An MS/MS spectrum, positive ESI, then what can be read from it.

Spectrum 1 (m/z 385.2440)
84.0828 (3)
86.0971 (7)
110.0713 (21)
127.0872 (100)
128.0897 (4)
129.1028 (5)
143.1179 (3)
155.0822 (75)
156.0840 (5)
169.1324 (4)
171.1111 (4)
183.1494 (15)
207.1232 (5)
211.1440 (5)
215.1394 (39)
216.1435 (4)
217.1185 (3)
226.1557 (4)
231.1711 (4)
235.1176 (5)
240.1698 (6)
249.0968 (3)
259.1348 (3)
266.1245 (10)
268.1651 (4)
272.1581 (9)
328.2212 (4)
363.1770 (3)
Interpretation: C18H33N4O5+; most likely C18H32N4O5 as [M+H]+. No structure assigned. Likely class: Polypeptides. Estimated probability 0.97. RT = 159 s.
Assigned peaks: 86.0971: C5H12N+; 110.0713: C5H8N3+; 127.0872: C6H11N2O+; 129.1028: C6H13N2O+; 155.0822: C7H11N2O2+; 183.1494: C10H19N2O+; 211.1440: C11H19N2O2+; 215.1394: C10H19N2O3+; 226.1557: C11H20N3O2+; 240.1698: C12H22N3O2+; 268.1651: C13H22N3O3+; 272.1581: C12H22N3O4+

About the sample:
Source given for the study: environmental samples
Instrument: maXis
Study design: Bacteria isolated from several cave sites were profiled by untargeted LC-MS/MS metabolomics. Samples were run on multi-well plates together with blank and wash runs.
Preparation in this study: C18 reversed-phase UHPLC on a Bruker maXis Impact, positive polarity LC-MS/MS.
Material: bacterial isolate
Setting: cave
Title: Cave Bacteria Metabolic Profiling
Keywords: Cave Bacteria
